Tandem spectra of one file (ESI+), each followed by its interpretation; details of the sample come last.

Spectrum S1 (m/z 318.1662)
big peaks [above 30% of base peak]: 118.0861 [C5H12NO2+] 86.0961 [C5H12N+] 84.0442 [C4H6NO+] 72.0805 [C4H10N+]
mid-size peaks [10-30%]: 247.1289 [C10H19N2O5+ (C3H5NO lost)] 184.0972 [C9H14NO3+ (C4H10N2O3 lost)] 156.1021 [C8H14NO2+ (C5H10N2O4 lost)] 143.1180 [C7H15N2O+ (C6H9NO5 lost)] 130.0496 [C5H8NO3+ (C8H16N2O3 lost)] 70.0649 [C4H8N+]
small peaks [below 10%]: 272.1594 230.1021 [C10H16NO5+ (C3H8N2O lost)] 219.0967 [C8H15N2O5+ (C5H9NO lost)] 201.1225 [C9H17N2O3+ (C4H7NO3 lost)] 197.1281 [C10H17N2O2+ (C3H7NO4 lost)] 184.0600 [C8H10NO4+ (C5H14N2O2 lost)] 171.1133 155.0815 [C7H11N2O2+ (C6H13NO4 lost)] 148.0608 [C5H10NO4+ (C8H14N2O2 lost)] 134.0969 116.0701 110.0706 102.0547 [C4H8NO2+] 98.0963 [C6H12N+] 89.0708 [C3H9N2O+] 84.0807 [C5H10N+]
C13H24N3O6+; most likely C13H23N3O6 as [M+H]+. No structure assigned. Class: Carboxylic acids and derivatives. Confidence 0.98. RT = 1.9 min.
Candidates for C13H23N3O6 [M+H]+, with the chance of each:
CC(N)C(=O)NC(CCC(=O)NC(C(=O)O)C(C)C)C(=O)O (in silico): 0.20
Ala-Glu-Val, CC(N)C(=O)NC(CCC(=O)O)C(=O)NC(C(=O)O)C(C)C: 0.05
none of these: 0.75

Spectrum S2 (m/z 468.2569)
big peaks [above 30% of base peak]: 468.2563 [C20H34N7O6+ (precursor)] 256.1403 [C10H18N5O3+] 228.1454 [C9H18N5O2+] 213.1233 [C10H17N2O3+] 115.0863 [C5H11N2O+] 70.0648 [C4H8N+]
mid-size peaks [10-30%]: 116.0703 [C5H10NO2+] 112.0867 [C5H10N3+]
small peaks [below 10%]: 371.2031 [C15H27N6O5+ (C5H7NO lost)] 274.1505 256.1714 214.1189 [C9H16N3O3+] 192.1127 140.0811 100.0389 [C4H6NO2+]
C20H34N7O6+; most likely C20H33N7O6 as [M+H]+. No structure assigned. Class: Polypeptides. Confidence 1.00. RT = 1.9 min

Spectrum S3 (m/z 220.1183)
big peaks [above 30% of base peak]: 90.0547 [C3H8NO2+ (C6H10O3 lost)]
mid-size peaks [10-30%]: 124.0756 [C7H10NO+ (C2H8O4 lost)] 116.0341 [C4H6NO3+ from *C(=O)NCCC(=O)O] 85.0645 [C5H9O+ (C4H9NO4 lost)] 72.0441 [C3H6NO+ (C6H12O4 lost)] 70.0285 [C3H4NO+ (C6H14O4 lost)] 67.0540 [C5H7+ (C4H11NO5 lost)] 57.0697 [C4H9+ (C5H9NO5 lost)]
small peaks [below 10%]: 202.1073 [C9H16NO4+ (H2O lost)] 184.0968 [C9H14NO3+ (2 H2O lost)] 142.0864 [C7H12NO2+ (C2H6O3 lost)] 113.0597 [C6H9O2+ (C3H9NO3 lost)] 103.0752 [C5H11O2+ from *C(O)C(C)(C)CO] 98.0235 [C4H4NO2+ (C5H14O3 lost)] 96.0807 [C6H10N+ (C3H8O5 lost)] 95.0489 [C6H7O+ (C3H11NO4 lost)] 73.0281 [C3H5O2+ (C6H13NO3 lost)] 69.0696 [C5H9+ (C4H9NO5 lost)] 59.0490 [C3H7O+ (C6H11NO4 lost)]
[M+H]+, C9H17NO5, CC(C)(CO)C(O)C(=O)NCCC(=O)O, pantothenic acid [level 2] No standard was run, so an isomer is possible. (Organic oxygen compounds / Organooxygen compounds). RT = 1.9 min

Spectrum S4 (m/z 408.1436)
big peaks [above 30% of base peak]: 296.1246 150.0583 [C5H12NO2S+] 133.0318 [C5H9O2S+] 130.0499 [C5H8NO3+] 84.0443 [C4H6NO+]
mid-size peaks [10-30%]: 241.0821 223.0716 216.0690 [C9H14NO3S+ (C6H12N2O5 lost)] 168.0656 [C8H10NO3+] 104.0527 [C4H10NS+] 102.0549 [C4H8NO2+]
small peaks [below 10%]: 390.1329 [C15H24N3O7S+ (H2O lost)] 279.1003 [C10H19N2O5S+ (C5H7NO3 lost)] 278.1140 259.0923 [C10H15N2O6+ (C5H11NO2S lost)] 213.0872 [C9H13N2O4+ (C6H13NO4S lost)] 195.0763 170.0636 [C8H12NOS+] 167.0816 148.0606 129.0657 122.0600 [C7H8NO+]
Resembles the [M+H]+ spectrum of gamma-Glutamylmethionine (CSCCC(NC(=O)CCC(N)C(=O)O)C(=O)O, m/z 279.1009); the precursor differs by +C5H7NO3. Likely C15H25N3O8S, observed as [M+H]+. Treat the relationship as a lead only. RT = 1.9 min

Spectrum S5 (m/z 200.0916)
big peaks [above 30% of base peak]: 154.0862 [C8H12NO2+ (CH2O2 lost)] 126.0912 [C7H12NO+ (C2H2O3 lost)] 84.0441 [C4H6NO+ (C5H8O3 lost)]
mid-size peaks [10-30%]: 108.0806 [C7H10N+ (C2H4O4 lost)]
small peaks [below 10%]: 130.0498 [C5H8NO3+ (C4H6O lost)] 84.0805 81.0333 [C5H5O+ (C4H9NO3 lost)] 71.0489 [C4H7O+ (C5H7NO3 lost)] 70.0648 [C4H8N+ (C5H6O4 lost)] 68.0492 56.0492 [C3H6N+ (C6H8O4 lost)] 53.0384 [C4H5+ (C5H9NO4 lost)]
Composition C9H14NO4+; not identified further. Class: Carboxylic acids and derivatives. Confidence 0.99. RT = 1.9 min

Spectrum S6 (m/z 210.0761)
big peaks [above 30% of base peak]: 118.0650 [C8H8N+ (C2H4O4 lost)] 85.0282 [C4H5O2+ (C6H7NO2 lost)] 80.0492 [C5H6N+ (C5H6O4 lost)]
mid-size peaks [10-30%]: 164.0707 [C9H10NO2+ (CH2O2 lost)]
small peaks [below 10%]: 180.0658 [C9H10NO3+ (CH2O lost)] 146.0599 136.0756 [C8H10NO+ (C2H2O3 lost)] 134.0600 [C8H8NO+ (C2H4O3 lost)] 106.0650 [C7H8N+ (C3H4O4 lost)] 105.0571 57.0333 [C3H5O+ (C7H7NO3 lost)]
Composition C10H12NO4+; not identified further. Confidence 1.00. RT = 1.9 min

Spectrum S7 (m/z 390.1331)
big peaks [above 30% of base peak]: 150.0581 [C5H12NO2S+] 134.0962 [C9H12N+] 130.0498 [C5H8NO3+] 84.0441 [C4H6NO+]
mid-size peaks [10-30%]: 296.1246 [C13H18N3O5+ (C2H6O2S lost)] 241.0813 [C10H13N2O5+ (C5H11NO2S lost)] 223.0723 216.0686 [C9H14NO3S+ (C6H10N2O4 lost)] 168.0652 [C8H10NO3+] 148.0597 [C5H10NO4+] 133.0314 [C5H9O2S+] 104.0526 [C4H10NS+] 86.0963 [C5H12N+]
small peaks [below 10%]: 282.8833 167.0812 [C8H11N2O2+] 122.0596 [C7H8NO+] 110.0704 [C5H8N3+] 102.0546 [C4H8NO2+]
Composition C15H24N3O7S+; not identified further. Class: Carboxylic acids and derivatives. Confidence 0.93. RT = 2.0 min

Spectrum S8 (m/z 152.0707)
big peaks [above 30% of base peak]: 110.0600 [C6H8NO+ (C2H2O lost)] 83.0490 [C5H7O+ (C3H3NO lost)] 82.0650 [C5H8N+ (C3H2O2 lost)]
mid-size peaks [10-30%]: 81.0333 [C5H5O+ (C3H5NO lost)]
small peaks [below 10%]: 80.0493 [C5H6N+ (C3H4O2 lost)] 67.0415 65.0385 [C5H5+ (C3H5NO2 lost)] 55.0541 [C4H7+ (C4H3NO2 lost)]
Composition C8H10NO2+; not identified further. Class: Furans. Confidence 1.00. RT = 2.0 min

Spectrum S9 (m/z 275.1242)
big peaks [above 30% of base peak]: 130.0497 [C5H8NO3+ (C6H11NO3 lost)] 84.0441 [C4H6NO+ (C7H13NO5 lost)] 58.0649 [C3H8N+]
mid-size peaks [10-30%]: 170.0813 [C8H12NO3+ (C3H7NO3 lost)] 142.0862 [C7H12NO2+ (C4H7NO4 lost)] 104.0703 [C4H10NO2+ (C7H9NO4 lost)]
small peaks [below 10%]: 124.0755 [C7H10NO+ (C4H9NO5 lost)]
C11H19N2O6+; most likely C11H18N2O6 as [M+H]+. No structure assigned. Class: Carboxylic acids and derivatives. Confidence 0.99. RT = 2.0 min.
Candidates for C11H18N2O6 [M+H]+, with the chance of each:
CCC(NC(=O)CCC(NC(C)=O)C(=O)O)C(=O)O (in silico): 0.22
none of these: 0.78

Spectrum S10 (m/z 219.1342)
big peaks [above 30% of base peak]: 86.0962 [C5H12N+ (C4H7NO4 lost)] 60.0442 [C2H6NO+ (C7H13NO3 lost)]
mid-size peaks [10-30%]: 132.1018 [C6H14NO2+ (C3H5NO2 lost)]
small peaks [below 10%]: 173.1286 [C8H17N2O2+ (CH2O2 lost)] 87.0551 [C3H7N2O+ (C6H12O3 lost)]
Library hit: Serylleucine; C9H18N2O4; [M+H]+; CC(C)CC(NC(=O)C(N)CO)C(=O)O. Stereochemistry is not determined. Compound class: Carboxylic acids and derivatives. RT = 2.0 min

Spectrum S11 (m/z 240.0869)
big peaks [above 30% of base peak]: 194.0813 [C10H12NO3+ (CH2O2 lost)] 108.0441 [C6H6NO+ (C5H8O4 lost)] 87.0438 [C4H7O2+ (C7H7NO3 lost)]
mid-size peaks [10-30%]: 166.1225 166.0861 [C9H12NO2+ (C2H2O3 lost)] 152.0706 [C8H10NO2+ (C3H4O3 lost)] 138.0912 [C8H12NO+ (C3H2O4 lost)] 110.0598 [C6H8NO+ (C5H6O4 lost)] 85.0281 [C4H5O2+ (C7H9NO3 lost)] 84.0442 [C4H6NO+ (C7H8O4 lost)]
small peaks [below 10%]: 176.0693 148.0759 [C9H10NO+ (C2H4O4 lost)] 124.0761 [C7H10NO+ (C4H4O4 lost)] 120.0808 [C8H10N+ (C3H4O5 lost)] 111.0441 91.9684 84.0799 82.0648 [C5H8N+ (C6H6O5 lost)] 70.0650 [C4H8N+ (C7H6O5 lost)]
Composition C11H14NO5+; not identified further. Confidence 1.00. RT = 2.0 min

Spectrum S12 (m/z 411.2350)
big peaks [above 30% of base peak]: 213.1239 [C10H17N2O3+ (C8H14N4O2 lost)] 199.1192 [C8H15N4O2+] 157.0972 [C7H13N2O2+] 70.0648 [C4H8N+]
mid-size peaks [10-30%]: 411.2358 [C18H31N6O5+ (precursor)] 171.1129 [C8H15N2O2+] 116.0707 [C5H10NO2+] 115.0865 [C5H11N2O+]
small peaks [below 10%]: 314.1832 193.0974 [C10H13N2O2+] 139.0869 [C7H11N2O+] 130.0973 [C5H12N3O+] 114.1028 [C5H12N3+] 112.0868 [C5H10N3+] 110.0710 [C5H8N3+]
C18H31N6O5+; most likely C18H30N6O5 as [M+H]+. No structure assigned. Class: Polypeptides. Confidence 1.00. RT = 2.1 min.
Candidates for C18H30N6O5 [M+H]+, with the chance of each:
CC(=O)NC(CCCNC(=N)N)C(=O)N1CCCC1C(=O)N1CCCC1C(=O)O (in silico): 0.16
none of these: 0.84

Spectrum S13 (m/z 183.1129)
big peaks [above 30% of base peak]: 141.1022 [C7H13N2O+ (C2H2O lost)] 110.0599 [C6H8NO+ (C3H7NO lost)] 82.0649 [C5H8N+ (C4H7NO2 lost)] 60.0442 [C2H6NO+ (C7H9NO lost)]
mid-size peaks [10-30%]: 183.1129 [C9H15N2O2+ (precursor)] 113.9636 99.0915 [C5H11N2+ (C4H4O2 lost)] 97.0645 [C6H9O+ (C3H6N2O lost)] 80.0492 [C5H6N+ (C4H9NO2 lost)] 55.0541 [C4H7+ (C5H8N2O2 lost)]
small peaks [below 10%]: 165.1029 153.1024 [C8H13N2O+ (CH2O lost)] 125.0833 124.0754 [C7H10NO+ (C2H5NO lost)] 123.0917 116.9663 111.0553 [C5H7N2O+ (C4H8O lost)] 90.9475 83.0727 79.0540 [C6H7+ (C3H8N2O2 lost)] 72.9369 70.0648 [C4H8N+ (C5H7NO2 lost)] 67.0414 56.9420 53.0385
Composition C9H15N2O2+; not identified further. Confidence 0.99. RT = 2.1 min

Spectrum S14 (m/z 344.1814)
big peaks [above 30% of base peak]: 231.0977 [C9H15N2O5+ (C6H11NO lost)] 70.0648 [C4H8N+]
mid-size peaks [10-30%]: 86.0960 [C5H12N+]
small peaks [below 10%]: 183.1496 [C10H19N2O+ (C5H7NO5 lost)] 116.0704 [C5H10NO2+] 84.0441 [C4H6NO+] 72.0805
C15H26N3O6+; most likely C15H25N3O6 as [M+H]+. No structure assigned. Class: Polypeptides. Confidence 0.98. RT = 2.2 min.
Candidates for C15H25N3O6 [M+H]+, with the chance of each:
Ile-Asp-Pro, CCC(C)C(N)C(=O)NC(CC(=O)O)C(=O)N1CCCC1C(=O)O: 0.49
Leu-Asp-Pro, CC(C)CC(N)C(=O)NC(CC(=O)O)C(=O)N1CCCC1C(=O)O: 0.11
none of these: 0.40

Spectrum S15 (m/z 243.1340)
big peaks [above 30% of base peak]: 86.0962 [C5H12N+ (C6H7NO4 lost)] 84.0442 [C4H6NO+ (C7H13NO3 lost)]
mid-size peaks [10-30%]: 132.1018 [C6H14NO2+ (C5H5NO2 lost)]
small peaks [below 10%]: 197.1286 [C10H17N2O2+ (CH2O2 lost)] 56.0493 55.0541
Composition C11H19N2O4+; not identified further. Class: Carboxylic acids and derivatives. Confidence 1.00. RT = 2.2 min

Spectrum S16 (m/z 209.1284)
big peaks [above 30% of base peak]: 209.1287 [C11H17N2O2+ (precursor)] 167.1181 [C9H15N2O+ (C2H2O lost)] 151.0994 [C9H13NO+•] 150.0916 [C9H12NO+ (C2H5NO lost)]
mid-size peaks [10-30%]: 135.0235 123.0806 [C8H11O+ (C3H6N2O lost)] 123.0234 122.0965 [C8H12N+ (C3H5NO2 lost)] 122.0601 [C7H8NO+ (C4H9NO lost)] 121.0649 [C8H9O+ (C3H8N2O lost)] 105.0700 [C8H9+ (C3H8N2O2 lost)] 95.0856 [C7H11+ (C4H6N2O2 lost)]
small peaks [below 10%]: 166.1103 149.1076 136.0759 [C8H10NO+ (C3H7NO lost)] 132.0809 [C9H10N+ (C2H7NO2 lost)] 108.0809 107.0493 95.0492 [C6H7O+ (C5H10N2O lost)] 94.0652 [C6H8N+ (C5H9NO2 lost)] 93.0699 [C7H9+ (C4H8N2O2 lost)] 91.0542 84.0444 81.0699 [C6H9+ (C5H8N2O2 lost)] 80.0495 [C5H6N+ (C6H11NO2 lost)] 79.0542 [C6H7+ (C5H10N2O2 lost)] 70.0651 [C4H8N+ (C7H9NO2 lost)] 69.0335 [C4H5O+ (C7H12N2O lost)] 67.0542 [C5H7+ (C6H10N2O2 lost)] 60.0444 [C2H6NO+ (C9H11NO lost)] 55.0543
Composition C11H17N2O2+; not identified further. Confidence 0.99. RT = 2.2 min

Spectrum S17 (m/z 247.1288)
big peaks [above 30% of base peak]: 88.0391 [C3H6NO2+ (C7H13NO3 lost)] 86.0963 [C5H12N+ (C5H7NO5 lost)]
mid-size peaks [10-30%]: 141.1022 [C7H13N2O+ (C3H6O4 lost)] 132.1019 [C6H14NO2+ (C4H5NO3 lost)] 113.1072 [C6H13N2+ (C4H6O5 lost)] 110.0236 [C5H4NO2+ (C5H15NO3 lost)] 69.0697 [C5H9+ (C5H10N2O5 lost)]
small peaks [below 10%]: 201.1236 [C9H17N2O3+ (CH2O2 lost)] 166.0867 [C9H12NO2+ (CH7NO3 lost)] 120.0807 [C8H10N+ (C2H9NO5 lost)] 98.0238 [C4H4NO2+ (C6H15NO3 lost)] 85.0395 [C3H5N2O+ (C7H14O4 lost)] 84.0809 [C5H10N+ (C5H9NO5 lost)] 72.0807 [C4H10N+ (C6H9NO5 lost)] 70.0649 [C4H8N+ (C6H11NO5 lost)] 70.0286 [C3H4NO+ (C7H15NO4 lost)]
C10H18N2O5, [M+H]+: aspartylleucine or an isomer (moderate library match). CC(C)CC(NC(=O)C(N)CC(=O)O)C(=O)O. (Carboxylic acids and derivatives). RT = 2.2 min

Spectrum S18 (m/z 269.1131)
big peaks [above 30% of base peak]: 223.1076 [C11H15N2O3+ (CH2O2 lost)] 177.1021 [C10H13N2O+ (C2H4O4 lost)]
mid-size peaks [10-30%]: 269.1133 [C12H17N2O5+ (precursor)] 110.0708
small peaks [below 10%]: 223.0823 87.0434 84.0806 [C5H10N+ (C7H7NO5 lost)] 70.0647 [C4H8N+ (C8H9NO5 lost)]
C12H17N2O5+; most likely C12H16N2O5 as [M+H]+. No structure assigned. Class: Carboxylic acids and derivatives. Confidence 0.79. RT = 2.2 min

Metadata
Source: Amycolatopsis japonicum
Instrument: Orbitrap ID-X
Preparation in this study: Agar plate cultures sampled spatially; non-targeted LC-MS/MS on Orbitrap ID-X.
Setting: agar plate
Project: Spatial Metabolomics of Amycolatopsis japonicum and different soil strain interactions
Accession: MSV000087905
